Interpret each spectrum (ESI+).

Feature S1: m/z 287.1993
[69.0702]=14.5(C5H9+)  [81.0700]=22.2(C6H9+)  [85.0649]=18.8(C5H9O+)  [95.0855]=21.9(C7H11+ (loss of C12H16O2))
[107.0854]=17.2(C8H11+ (loss of C11H16O2))  [109.1012]=18.9(C8H13+ (loss of C11H14O2))  [133.1012]=16.4  [135.1168]=19.5
[147.1169]=14.4(C11H15+ (loss of C8H12O2))  [161.1326]=16.4(C12H17+ (loss of C7H10O2))  [171.0805]=67.9(C12H11O+ (loss of C7H16O))  [185.1325]=14.7(C14H17+ (loss of C5H10O2))
[213.1274]=100.0(C15H17O+ (loss of C4H10O))  [227.1432]=83.7(C16H19O+ (loss of C3H8O))  [268.2996]=30.1  [269.1897]=79.6(C19H25O+ (loss of H2O))
[269.2256]=23.0  [287.2001]=88.9(C19H27O2+ (precursor))
Ion C19H27O2+, likely [M+H]+ of C19H26O2; structure open. Retention time: 315 s.
Chance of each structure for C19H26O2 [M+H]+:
  19-Nor-4-hydroxyabieta-8,11,13-trien-7-one, CC(C)c1ccc2c(c1)C(=O)CC1C(C)(O)CCCC21C (0.15)
  none of these (0.85)

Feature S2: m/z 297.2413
[57.0703]=34.7(C4H9+)  [67.0545]=39.1(C5H7+)  [69.0701]=11.0(C5H9+)  [81.0700]=63.5(C6H9+)
[83.0856]=8.6(C6H11+)  [93.0699]=9.0(C7H9+)  [95.0855]=59.0(C7H11+)  [107.0855]=8.6(C8H11+ (loss of C10H22O3))
[109.1011]=47.5(C8H13+ (loss of C10H20O3))  [121.1011]=10.4  [123.1167]=27.0(C9H15+ (loss of C9H18O3))  [127.1116]=14.6(C8H15O+ (loss of C10H18O2))
[135.1167]=12.2  [169.1222]=100.0(C10H17O2+ (loss of C8H16O))  [169.1584]=9.8(C11H21O+ (loss of C7H12O2))  [183.1379]=62.5(C11H19O2+ (loss of C7H14O))
[251.2366]=11.5(C17H31O+ (loss of CH2O2))  [279.2312]=27.9(C18H31O2+ (loss of H2O))
The ion is C18H33O3+. Retention time: 321 s.

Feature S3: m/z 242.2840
[57.0704]=36.7(C4H9+ (loss of C12H27N))  [71.0858]=29.3(C5H11+ (loss of C11H25N))  [85.1013]=18.2(C6H13+ (loss of C10H23N))  [99.1167]=0.9
[242.2842]=100.0(C16H36N+ (precursor))
The ion is C16H36N+. Class: Organonitrogen compounds. Retention time: 323 s.

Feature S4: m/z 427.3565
[69.0702]=51.3(C5H9+)  [81.0700]=71.6(C6H9+)  [83.0856]=65.1(C6H11+)  [95.0855]=100.0(C7H11+)
[97.0648]=47.6(C6H9O+)  [107.0855]=61.2(C8H11+)  [109.1012]=83.1(C8H13+)  [119.0855]=59.0(C9H11+)
[121.1012]=60.2  [133.1012]=64.6  [147.1168]=59.4(C11H15+)  [161.1325]=61.1(C12H17+)
[175.1481]=64.0(C13H19+)  [177.1637]=49.2(C13H21+)  [189.1637]=74.0(C14H21+)  [193.1587]=48.0(C13H21O+)
[201.1637]=53.6(C15H21+)  [205.1588]=99.2(C14H21O+)
The ion is C29H47O2+. Class: Prenol lipids. Retention time: 314 s.

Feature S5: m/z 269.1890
[69.0702]=8.6(C5H9+)  [71.0495]=6.8(C4H7O+ (loss of C15H18))  [81.0700]=10.9(C6H9+ (loss of C13H16O))  [95.0855]=9.1(C7H11+ (loss of C12H14O))
[143.0856]=9.9(C11H11+ (loss of C8H14O))  [147.0804]=7.8(C10H11O+ (loss of C9H14))  [171.0805]=22.8(C12H11O+ (loss of C7H14))  [171.1166]=7.8(C13H15+ (loss of C6H10O))
[183.1169]=8.8(C14H15+ (loss of C5H10O))  [185.1324]=16.3(C14H17+ (loss of C5H8O))  [187.1118]=6.5(C13H15O+ (loss of C6H10))  [199.1481]=10.6(C15H19+ (loss of C4H6O))
[209.1326]=34.4(C16H17+ (loss of C3H8O))  [213.1274]=38.8(C15H17O+ (loss of C4H8))  [227.1432]=31.4(C16H19O+ (loss of C3H6))  [241.1950]=20.6(C18H25+ (loss of CO))
[251.1791]=13.8(C19H23+ (loss of H2O))  [269.1898]=100.0(C19H25O+ (precursor))
The ion is C19H25O+. Retention time: 328 s.

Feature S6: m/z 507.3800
[67.0546]=50.1(C5H7+)  [69.0702]=54.2(C5H9+)  [79.0544]=29.4(C6H7+)  [81.0700]=100.0(C6H9+)
[83.0856]=34.5(C6H11+)  [93.0699]=44.2(C7H9+)  [95.0855]=86.9(C7H11+)  [99.0804]=43.2
[107.0855]=41.8(C8H11+)  [109.1011]=46.5(C8H13+)  [119.0855]=36.5(C9H11+)  [121.1012]=38.4
[133.1011]=34.2  [135.1167]=31.7  [145.1010]=27.5(C11H13+)  [147.1167]=28.2(C11H15+)
[211.0941]=30.6  [319.2240]=30.5
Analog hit: enoxolone | CC1(C(=O)O)CCC2(C)CCC3(C)C(=CC(=O)C4C5(C)CCC(O)C(C)(C)C5CCC43C)C2C1 | [M+H-H2O]+ | delta +54.0470 | +C4H6. Ion formula C34H51O3+. The formula is firmer than the structure. Retention time: 311 s.

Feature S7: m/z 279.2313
[57.0704]=24.5(C4H9+)  [67.0546]=73.5(C5H7+)  [69.0702]=45.2(C5H9+)  [79.0544]=28.3(C6H7+)
[81.0701]=99.1(C6H9+ (loss of C12H22O2))  [83.0856]=36.4(C6H11+ (loss of C12H20O2))  [93.0699]=47.0(C7H9+ (loss of C11H22O2))  [95.0855]=100.0(C7H11+ (loss of C11H20O2))
[107.0855]=42.3(C8H11+ (loss of C10H20O2))  [109.1012]=53.3(C8H13+ (loss of C10H18O2))  [121.1012]=58.8  [123.1168]=25.5(C9H15+ (loss of C9H16O2))
[135.1168]=43.1  [149.0234]=48.5  [149.1324]=22.0(C11H17+ (loss of C7H14O2))  [169.1224]=18.2(C10H17O2+ (loss of C8H14))
[233.2264]=23.3(C17H29+ (loss of CH2O2))  [279.2314]=31.3(C18H31O2+ (precursor))
The ion is C18H31O2+. Class: Fatty Acyls. Retention time: 326 s.

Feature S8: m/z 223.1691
[67.0546]=37.2(C5H7+ (loss of C9H16O2))  [79.0544]=29.8(C6H7+ (loss of C8H16O2))  [81.0700]=50.1(C6H9+ (loss of C8H14O2))  [91.0542]=13.0(C7H7+ (loss of C7H16O2))
[93.0699]=100.0(C7H9+ (loss of C7H14O2))  [95.0855]=56.6(C7H11+ (loss of C7H12O2))  [107.0855]=72.4(C8H11+ (loss of C6H12O2))  [109.1012]=42.3(C8H13+ (loss of C6H10O2))
[121.1011]=57.7  [131.0856]=22.1  [135.0804]=33.6(C9H11O+ (loss of C5H12O))  [135.1167]=13.9
[145.1012]=19.1(C11H13+ (loss of C3H10O2))  [149.0961]=38.4(C10H13O+ (loss of C4H10O))  [163.1481]=88.0(C12H19+ (loss of C2H4O2))  [187.1480]=31.3(C14H19+ (loss of 2 H2O))
[205.1588]=41.5(C14H21O+ (loss of H2O))  [223.1689]=33.8(C14H23O2+ (precursor))
The ion is C14H23O2+. Retention time: 313 s.

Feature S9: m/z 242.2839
[55.0547]=1.1  [57.0704]=41.2(C4H9+ (loss of C12H27N))  [67.0545]=1.4  [69.0701]=2.3(C5H9+ (loss of C11H27N))
[71.0858]=32.0(C5H11+ (loss of C11H25N))  [81.0701]=3.1  [83.0857]=2.1(C6H11+ (loss of C10H25N))  [85.1013]=20.4(C6H13+ (loss of C10H23N))
[93.0701]=1.2  [95.0854]=6.7  [97.1013]=1.2  [107.0851]=1.1
[109.1012]=5.0  [121.1016]=1.2  [159.1169]=1.6  [165.1638]=1.6
[183.1743]=1.3  [242.2842]=100.0(C16H36N+ (precursor))
The ion is C16H36N+. Class: Organonitrogen compounds. Retention time: 312 s.

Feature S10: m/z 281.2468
[55.0547]=25.7(C4H7+)  [57.0704]=94.9(C4H9+)  [67.0546]=46.1(C5H7+)  [69.0702]=55.7(C5H9+)
[71.0858]=100.0(C5H11+)  [79.0544]=16.3(C6H7+)  [81.0700]=95.3(C6H9+)  [83.0856]=47.9(C6H11+ (loss of C12H22O2))
[95.0855]=64.8(C7H11+ (loss of C11H22O2))  [97.1012]=45.4(C7H13+ (loss of C11H20O2))  [107.0855]=28.3(C8H11+ (loss of C10H22O2))  [109.1012]=38.1(C8H13+ (loss of C10H20O2))
[111.1168]=15.9(C8H15+ (loss of C10H18O2))  [119.0855]=13.7(C9H11+ (loss of C9H22O2))  [121.1012]=13.9  [123.1168]=35.8(C9H15+ (loss of C9H18O2))
[133.1011]=19.3  [141.1273]=40.7(C9H17O+ (loss of C9H16O))
The ion is C18H33O2+. Class: Fatty Acyls. Retention time: 329 s.

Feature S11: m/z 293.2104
[67.0546]=34.4(C5H7+)  [71.0858]=43.8(C5H11+)  [81.0700]=42.1(C6H9+)  [93.0699]=34.6(C7H9+)
[95.0492]=36.2(C6H7O+ (loss of C12H22O2))  [95.0855]=62.8(C7H11+ (loss of C11H18O3))  [99.0804]=26.3(C6H11O+ (loss of C12H18O2))  [109.1012]=32.4(C8H13+ (loss of C10H16O3))
[119.0855]=29.8(C9H11+ (loss of C9H18O3))  [125.0597]=79.7(C7H9O2+ (loss of C11H20O))  [135.0804]=33.0(C9H11O+ (loss of C9H18O2))  [149.0962]=27.9(C10H13O+ (loss of C8H16O2))
[151.1118]=73.9(C10H15O+ (loss of C8H14O2))  [153.0546]=31.0(C8H9O3+ (loss of C10H20))  [177.1274]=26.8(C12H17O+ (loss of C6H12O2))  [247.2056]=38.6(C17H27O+ (loss of CH2O2))
[275.2003]=79.5(C18H27O2+ (loss of H2O))  [293.2107]=100.0(C18H29O3+ (precursor))
The ion is C18H29O3+. Class: Fatty Acyls. Retention time: 312 s.

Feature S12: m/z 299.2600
[55.0547]=22.2(C4H7+)  [57.0703]=66.7(C4H9+)  [67.0546]=48.0(C5H7+)  [69.0702]=59.4(C5H9+)
[71.0858]=60.8(C5H11+)  [81.0700]=100.0(C6H9+)  [83.0856]=55.8(C6H11+)  [95.0855]=96.9(C7H11+)
[96.0888]=23.0  [97.1012]=53.8(C7H13+)  [107.0855]=23.7(C8H11+ (loss of C10H24O3))  [109.1012]=54.1(C8H13+ (loss of C10H22O3))
[111.1168]=23.4(C8H15+ (loss of C10H20O3))  [123.1167]=29.9(C9H15+ (loss of C9H20O3))  [133.1011]=25.3  [141.1273]=23.1(C9H17O+ (loss of C9H18O2))
[245.2263]=23.0(C18H29+ (loss of 3 H2O))  [253.1949]=41.9
The ion is C18H35O3+. Class: Fatty Acyls. Retention time: 320 s.

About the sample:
Species: Homo sapiens
Acquired on: Q Exactive
Extract: ethanol-water (9:1)
Method: C18 positive ESI, Q Exactive
Clinical group: healthy
Material: feces
Project: Amerindians UrbanizationGradient
Repository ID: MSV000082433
